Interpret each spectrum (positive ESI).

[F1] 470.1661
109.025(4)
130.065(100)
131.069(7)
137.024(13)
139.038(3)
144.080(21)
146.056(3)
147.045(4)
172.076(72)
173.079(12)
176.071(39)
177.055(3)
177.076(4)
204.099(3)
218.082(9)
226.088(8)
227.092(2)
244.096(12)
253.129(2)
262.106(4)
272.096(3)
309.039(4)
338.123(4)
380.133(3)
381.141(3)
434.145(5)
C21H28NO11+; most likely C21H27NO11 as [M+H]+. No structure assigned. (p = 0.98). It comes off at 188 s.
Possible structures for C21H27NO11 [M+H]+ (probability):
- O=C(Cc1cn(C2OC(CO)C(O)C2O)c2ccccc12)OCC1OC(O)C(O)C(O)C1O (in silico) 0.09
- O=C(O)Cc1cn(C2OCC(O)C(O)C2OC2OC(CO)C(O)C(O)C2O)c2ccccc12 0.04
- O=C(Cc1cn(C2OC(CO)C(O)C2O)c2ccccc12)OC1OC(CO)C(O)C(O)C1O (in silico) 0.03
- none of these 0.84
Annotated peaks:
- 434.145 C21H24NO9+
- 338.123 C16H20NO7+
- 262.106 C14H16NO4+
- 244.096 C14H14NO3+
- 218.082 C12H12NO3+
- 176.071 C10H10NO2+
- 172.076 C11H10NO+
- 144.080 C10H10N+
- 137.024 C7H5O3+
- 130.065 C9H8N+

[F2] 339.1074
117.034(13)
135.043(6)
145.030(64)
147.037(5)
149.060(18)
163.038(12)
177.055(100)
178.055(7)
Composition C16H19O8+; not identified further. (p = 0.99). It comes off at 198 s.
Annotated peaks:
- 177.055 C10H9O3+
- 163.038 C9H7O3+
- 149.060 C9H9O2+
- 135.043 C8H7O2+
- 117.034 C8H5O+

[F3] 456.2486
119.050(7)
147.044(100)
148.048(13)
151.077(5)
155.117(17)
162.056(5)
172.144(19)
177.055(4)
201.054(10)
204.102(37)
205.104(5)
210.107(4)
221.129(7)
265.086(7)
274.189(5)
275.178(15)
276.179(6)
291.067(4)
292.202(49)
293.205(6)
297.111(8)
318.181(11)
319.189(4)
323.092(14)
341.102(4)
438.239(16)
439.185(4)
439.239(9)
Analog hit: Dicoumaroyl Spermidine | O=C(C=Cc1ccc(O)cc1)NCCCCNCCCNC(=O)C=Cc1ccc(O)cc1 | [M+H]+ | delta +18.0106 | +H2O. (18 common, 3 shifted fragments) That gives C25H34N3O5+. The link is tentative. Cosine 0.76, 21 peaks. It comes off at 198 s.
Annotated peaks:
- 438.239 C25H32N3O4+
- 292.202 C16H26N3O2+
- 275.178 C21H23+
- 274.189 C16H24N3O+
- 221.129 C12H17N2O2+
- 204.102 C12H14NO2+
- 172.144 C8H18N3O+
- 147.044 C9H7O2+

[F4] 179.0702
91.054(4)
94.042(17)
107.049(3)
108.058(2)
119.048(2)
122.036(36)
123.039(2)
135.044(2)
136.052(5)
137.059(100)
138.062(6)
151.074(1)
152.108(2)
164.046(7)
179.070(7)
Level 3: related to the [M+H]+ ion of Cantharidin, CC12C(=O)OC(=O)C1(C)C1CCC2O1, with -H2O (-18.0106 Da). (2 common, 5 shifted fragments) That gives C10H11O3+. Most simply water lost: an anhydro form, or an in-source dehydration ion of the same compound, position undetermined. Treat the relationship as a lead only. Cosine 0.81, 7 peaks. It comes off at 201 s.
Annotated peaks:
- 179.070 C10H11O3+ precursor
- 151.074 C9H11O2+
- 137.059 C8H9O2+
- 122.036 C7H6O2+•
- 94.042 C6H6O+•
- 91.054 C7H7+

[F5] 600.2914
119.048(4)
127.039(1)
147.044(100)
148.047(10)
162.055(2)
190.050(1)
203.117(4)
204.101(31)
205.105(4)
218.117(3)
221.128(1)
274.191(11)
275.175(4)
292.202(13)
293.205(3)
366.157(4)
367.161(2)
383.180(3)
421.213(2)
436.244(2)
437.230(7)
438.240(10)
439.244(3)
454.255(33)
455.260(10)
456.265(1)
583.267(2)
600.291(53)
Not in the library, but it fragments like Dicoumaroyl Spermidine (O=C(C=Cc1ccc(O)cc1)NCCCCNCCCNC(=O)C=Cc1ccc(O)cc1) offset by +162.0528 = +C6H10O5. (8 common, 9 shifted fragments) Ion C31H42N3O9+, neutral C31H41N3O9. Reads as a hexose added (glycoside). The formula is firmer than the structure. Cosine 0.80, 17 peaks. It comes off at 204 s.
Annotated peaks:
- 600.291 C31H42N3O9+ precursor
- 438.240 C25H32N3O4+
- 436.244 C22H34N3O6+
- 383.180 C18H27N2O7+
- 292.202 C16H26N3O2+
- 275.175 C16H23N2O2+
- 274.191 C16H24N3O+
- 221.128 C12H17N2O2+
- 204.101 C12H14NO2+
- 203.117 C12H15N2O+
- 147.044 C9H7O2+
- 119.048 C8H7O+

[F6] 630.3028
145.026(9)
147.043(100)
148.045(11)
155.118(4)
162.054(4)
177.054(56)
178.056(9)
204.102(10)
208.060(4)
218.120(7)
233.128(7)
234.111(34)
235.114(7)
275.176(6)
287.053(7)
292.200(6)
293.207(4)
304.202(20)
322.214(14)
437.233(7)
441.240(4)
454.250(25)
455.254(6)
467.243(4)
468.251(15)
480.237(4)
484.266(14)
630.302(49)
C32H44N3O10+; most likely C32H43N3O10 as [M+H]+. No structure assigned. (p = 0.98). It comes off at 208 s.
Annotated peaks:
- 630.302 C32H44N3O10+ precursor
- 454.250 C29H32N3O2+
- 437.233 C27H33O5+
- 304.202 C17H26N3O2+
- 293.207 C13H29N2O5+
- 292.200 C16H26N3O2+
- 275.176 C16H23N2O2+
- 234.111 C13H16NO3+
- 233.128 C13H17N2O2+
- 204.102 C12H14NO2+
- 177.054 C10H9O3+
- 147.043 C9H7O2+

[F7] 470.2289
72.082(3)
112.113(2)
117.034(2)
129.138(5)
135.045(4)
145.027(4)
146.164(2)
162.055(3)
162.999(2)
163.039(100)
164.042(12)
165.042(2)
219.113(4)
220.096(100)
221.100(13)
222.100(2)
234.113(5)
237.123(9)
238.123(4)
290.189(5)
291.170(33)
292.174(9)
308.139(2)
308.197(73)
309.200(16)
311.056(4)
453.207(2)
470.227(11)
Neutral formula C25H31N3O6 ([M+H]+); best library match Di-caffeoyl-spermidine, SMILES C(=CC(=O)NCCCNCCCCNC(=O)C=Cc1ccc(O)c(O)c1)c1ccc(O)c(O)c1. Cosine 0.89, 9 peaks. It comes off at 209 s.
Annotated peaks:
- 470.227 C25H32N3O6+ precursor
- 308.197 C16H26N3O3+
- 291.170 C16H23N2O3+
- 234.113 C13H16NO3+
- 220.096 C12H14NO3+
- 163.039 C9H7O3+ caffeoyl acylium
- 146.164 C7H20N3+
- 129.138 C7H17N2+

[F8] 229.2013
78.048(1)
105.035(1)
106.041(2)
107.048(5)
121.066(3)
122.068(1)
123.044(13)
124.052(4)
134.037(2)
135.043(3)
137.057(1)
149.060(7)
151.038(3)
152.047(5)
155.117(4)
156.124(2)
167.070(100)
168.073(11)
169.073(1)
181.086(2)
No annotation. It comes off at 210 s.

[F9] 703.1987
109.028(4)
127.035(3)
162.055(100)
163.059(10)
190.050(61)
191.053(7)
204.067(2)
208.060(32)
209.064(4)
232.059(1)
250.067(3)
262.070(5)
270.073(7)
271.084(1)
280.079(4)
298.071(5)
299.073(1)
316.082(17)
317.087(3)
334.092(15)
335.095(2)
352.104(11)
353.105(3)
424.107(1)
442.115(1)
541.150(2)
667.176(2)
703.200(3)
No annotation. It comes off at 217 s.

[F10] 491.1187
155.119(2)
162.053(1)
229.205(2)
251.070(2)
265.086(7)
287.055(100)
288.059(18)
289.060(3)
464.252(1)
Composition C23H23O12+; not identified further. (p = 1.00). It comes off at 218 s.
Possible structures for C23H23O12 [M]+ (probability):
- Cyanidin 3-(6''-acetyl-galactoside), CC(=O)OCC1OC(Oc2cc3c(O)cc(O)cc3[o+]c2-c2ccc(O)c(O)c2)C(O)C(O)C1O 0.10
- none of these 0.90
Annotated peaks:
- 287.055 C15H11O6+
- 265.086 C17H13O3+

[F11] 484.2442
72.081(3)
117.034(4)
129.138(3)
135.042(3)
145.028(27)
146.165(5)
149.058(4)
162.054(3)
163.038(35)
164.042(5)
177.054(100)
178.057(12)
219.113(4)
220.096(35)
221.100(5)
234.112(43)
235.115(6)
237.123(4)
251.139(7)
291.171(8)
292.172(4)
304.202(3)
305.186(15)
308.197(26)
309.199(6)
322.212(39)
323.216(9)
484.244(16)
[M+H]+ of C26H33N3O6. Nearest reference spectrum Caffeoyl,feruloyl-spermidine, COc1cc(C=CC(=O)NCCCCNCCCNC(=O)C=Cc2ccc(O)c(O)c2)ccc1O; the fit is partial, so an isomer is as likely. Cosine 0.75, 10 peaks. It comes off at 222 s.
Annotated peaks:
- 484.244 C26H34N3O6+ precursor
- 322.212 C17H28N3O3+
- 308.197 C16H26N3O3+
- 291.171 C16H23N2O3+
- 220.096 C12H14NO3+
- 177.054 C10H9O3+
- 163.038 C9H7O3+

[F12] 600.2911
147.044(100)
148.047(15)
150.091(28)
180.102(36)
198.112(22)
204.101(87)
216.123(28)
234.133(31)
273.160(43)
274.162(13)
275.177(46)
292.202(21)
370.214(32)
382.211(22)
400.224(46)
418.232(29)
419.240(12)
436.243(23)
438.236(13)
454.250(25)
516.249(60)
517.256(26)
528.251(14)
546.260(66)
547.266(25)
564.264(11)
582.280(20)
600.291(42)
C31H42N3O9+; most likely C31H41N3O9 as [M+H]+. No structure assigned. (p = 0.93). It comes off at 225 s.
Possible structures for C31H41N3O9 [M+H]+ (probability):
- O=C(C=Cc1ccc(O)cc1)NCCCN(CCCCNCC(=O)C(O)C(O)C(O)CO)C(=O)C=Cc1ccc(O)cc1 (in silico) 0.14
- none of these 0.86
Annotated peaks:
- 600.291 C31H42N3O9+ precursor
- 582.280 C31H40N3O8+
- 546.260 C31H36N3O6+
- 528.251 C31H34N3O5+
- 517.256 C27H37N2O8+
- 516.249 C30H34N3O5+
- 454.250 C29H32N3O2+
- 438.236 C25H32N3O4+
- 436.243 C22H34N3O6+
- 418.232 C22H32N3O5+
- 382.211 C22H28N3O3+
- 292.202 C16H26N3O2+
- 275.177 C16H23N2O2+
- 273.160 C16H21N2O2+
- 234.133 C10H20NO5+
- 216.123 C10H18NO4+
- 204.101 C12H14NO2+
- 198.112 C10H16NO3+
- 180.102 C10H14NO2+
- 150.091 C9H12NO+
- 147.044 C9H7O2+

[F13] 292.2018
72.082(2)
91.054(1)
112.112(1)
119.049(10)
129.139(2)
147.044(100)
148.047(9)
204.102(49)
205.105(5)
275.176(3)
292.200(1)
Level 3: related to the [M+H]+ ion of a known compound, NCCCCNCCCNC(=O)C=Cc1ccccc1, with +O (+15.9949 Da). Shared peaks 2, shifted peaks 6. That gives C16H25N3O2 ([M+H]+). The scaffold is a hypothesis. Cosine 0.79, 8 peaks. Co-elutes with F12, which gives this ion as a fragment: possibly formed in the source. It comes off at 227 s.
Annotated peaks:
- 292.200 C16H26N3O2+ precursor
- 275.176 C16H23N2O2+
- 204.102 C12H14NO2+
- 147.044 C9H7O2+
- 119.049 C8H7O+
- 112.112 C7H14N+
- 72.082 C4H10N+

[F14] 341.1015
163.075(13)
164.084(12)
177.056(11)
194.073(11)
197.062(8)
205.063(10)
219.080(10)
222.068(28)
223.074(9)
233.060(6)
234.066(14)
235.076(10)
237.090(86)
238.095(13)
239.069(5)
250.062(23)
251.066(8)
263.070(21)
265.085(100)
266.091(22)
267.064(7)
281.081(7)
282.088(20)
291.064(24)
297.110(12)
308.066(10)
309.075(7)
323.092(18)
C19H17O6+; most likely C19H16O6 as [M+H]+. No structure assigned. (p = 0.91). It comes off at 230 s.
Annotated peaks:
- 323.092 C19H15O5+
- 309.075 C18H13O5+
- 308.066 C18H12O5+•
- 297.110 C18H17O4+
- 291.064 C18H11O4+
- 282.088 C17H14O4+•
- 281.081 C17H13O4+
- 267.064 C16H11O4+
- 265.085 C17H13O3+
- 263.070 C17H11O3+
- 250.062 C16H10O3+•
- 239.069 C15H11O3+
- 237.090 C16H13O2+
- 235.076 C16H11O2+
- 234.066 C16H10O2+•
- 233.060 C16H9O2+
- 222.068 C15H10O2+•
- 219.080 C16H11O+
- 205.063 C15H9O+
- 194.073 C14H10O+•
- 164.084 C10H12O2+•
- 163.075 C10H11O2+

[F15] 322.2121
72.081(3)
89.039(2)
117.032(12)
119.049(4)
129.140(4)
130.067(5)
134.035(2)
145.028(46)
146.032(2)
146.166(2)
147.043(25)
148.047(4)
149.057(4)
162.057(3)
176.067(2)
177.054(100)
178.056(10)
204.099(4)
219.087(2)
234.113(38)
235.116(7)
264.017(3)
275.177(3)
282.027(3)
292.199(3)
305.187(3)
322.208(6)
C17H28N3O3+; most likely C17H27N3O3 as [M+H]+. No structure assigned. (p = 0.96). It comes off at 232 s.
Possible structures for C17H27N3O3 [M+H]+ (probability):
- COc1cc(C=CC(=O)NCCCCNCCCN)ccc1O 0.25
- COc1cc(C=CC(=O)NCCCNCCCCN)ccc1O (in silico) 0.13
- none of these 0.62
Annotated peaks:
- 322.208 C17H28N3O3+ precursor
- 234.113 C13H16NO3+
- 177.054 C10H9O3+
- 147.043 C9H7O2+
- 145.028 C9H5O2+

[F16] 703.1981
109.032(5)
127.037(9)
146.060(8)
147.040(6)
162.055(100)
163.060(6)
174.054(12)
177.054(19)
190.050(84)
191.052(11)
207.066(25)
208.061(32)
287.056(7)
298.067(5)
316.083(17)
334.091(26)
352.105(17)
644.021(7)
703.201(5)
Not annotated. It comes off at 239 s.

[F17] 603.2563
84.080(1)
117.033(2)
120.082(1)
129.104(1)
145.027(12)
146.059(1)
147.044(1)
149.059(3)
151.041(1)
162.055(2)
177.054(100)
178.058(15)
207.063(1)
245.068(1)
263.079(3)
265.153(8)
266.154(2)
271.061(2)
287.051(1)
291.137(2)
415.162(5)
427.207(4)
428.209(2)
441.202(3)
C30H39N2O11+; most likely C30H38N2O11 as [M+H]+. No structure assigned. (p = 0.98). It comes off at 241 s.
Possible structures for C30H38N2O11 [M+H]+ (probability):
- COc1cc(C=CC(=O)NCCCCNC(=O)C=Cc2ccc(OC3OC(CO)C(O)C(O)C3O)c(OC)c2)ccc1O (in silico) 0.16
- none of these 0.84
Annotated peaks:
- 427.207 C20H31N2O8+
- 265.153 C14H21N2O3+
- 177.054 C10H9O3+
- 145.027 C9H5O2+

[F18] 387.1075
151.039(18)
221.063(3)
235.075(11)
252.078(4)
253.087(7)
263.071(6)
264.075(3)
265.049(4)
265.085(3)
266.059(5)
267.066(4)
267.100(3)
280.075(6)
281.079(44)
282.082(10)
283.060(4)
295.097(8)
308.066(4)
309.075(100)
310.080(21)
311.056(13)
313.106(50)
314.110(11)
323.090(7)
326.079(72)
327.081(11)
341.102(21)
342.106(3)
C20H19O8+; most likely C20H18O8 as [M+H]+. No structure assigned. (p = 0.96). It comes off at 241 s.
Annotated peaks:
- 341.102 C19H17O6+
- 326.079 C18H14O6+•
- 323.090 C19H15O5+
- 313.106 C18H17O5+
- 311.056 C17H11O6+
- 309.075 C18H13O5+
- 295.097 C18H15O4+
- 283.060 C16H11O5+
- 281.079 C17H13O4+
- 265.049 C16H9O4+
- 263.071 C17H11O3+
- 253.087 C16H13O3+
- 235.075 C16H11O2+
- 151.039 C8H7O3+

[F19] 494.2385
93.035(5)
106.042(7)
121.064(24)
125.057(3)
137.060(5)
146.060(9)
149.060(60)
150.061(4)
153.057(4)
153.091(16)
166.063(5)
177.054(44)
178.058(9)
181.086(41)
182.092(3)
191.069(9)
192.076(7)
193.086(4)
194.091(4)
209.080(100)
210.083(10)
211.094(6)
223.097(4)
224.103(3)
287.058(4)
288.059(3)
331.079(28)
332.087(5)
C25H36NO9+; most likely C25H32O9 as [M+NH4]+. No structure assigned. (p = 0.96). It comes off at 250 s.
Possible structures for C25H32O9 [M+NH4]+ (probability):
- COc1cc(C(OC(C)=O)C(C)Oc2c(OC)cc(C=CCO)cc2OC)cc(OC)c1OC 0.12
- none of these 0.88
Annotated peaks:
- 209.080 C11H13O4+
- 181.086 C10H13O3+
- 177.054 C10H9O3+
- 153.091 C9H13O2+
- 149.060 C9H9O2+
- 137.060 C8H9O2+
- 121.064 C8H9O+

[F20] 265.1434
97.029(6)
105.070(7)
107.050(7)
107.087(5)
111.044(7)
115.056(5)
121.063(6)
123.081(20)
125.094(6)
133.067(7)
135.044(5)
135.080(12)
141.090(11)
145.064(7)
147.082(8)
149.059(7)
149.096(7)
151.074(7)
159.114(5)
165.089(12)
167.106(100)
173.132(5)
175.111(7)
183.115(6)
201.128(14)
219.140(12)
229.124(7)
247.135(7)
Composition C15H21O4+; not identified further. (p = 1.00). It comes off at 250 s.
Annotated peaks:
- 201.128 C14H17O+
- 175.111 C12H15O+
- 173.132 C13H17+
- 167.106 C10H15O2+
- 151.074 C9H11O2+
- 149.096 C10H13O+
- 149.059 C9H9O2+
- 145.064 C10H9O+
- 141.090 C8H13O2+
- 135.080 C9H11O+
- 135.044 C8H7O2+
- 123.081 C8H11O+
- 111.044 C6H7O2+
- 107.050 C7H7O+
- 105.070 C8H9+
- 97.029 C5H5O2+

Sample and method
Source given for the study: food metagenome
Instrument: maXis
Study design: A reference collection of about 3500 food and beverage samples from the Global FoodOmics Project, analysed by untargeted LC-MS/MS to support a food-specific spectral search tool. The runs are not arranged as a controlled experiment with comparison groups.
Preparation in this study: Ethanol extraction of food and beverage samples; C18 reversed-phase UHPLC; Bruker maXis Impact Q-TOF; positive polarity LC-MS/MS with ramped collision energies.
Material: food and beverage
Method: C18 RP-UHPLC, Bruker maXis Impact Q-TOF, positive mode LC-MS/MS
Extract: ethanol
Dataset: Global Foodomics dataset 3500
Repository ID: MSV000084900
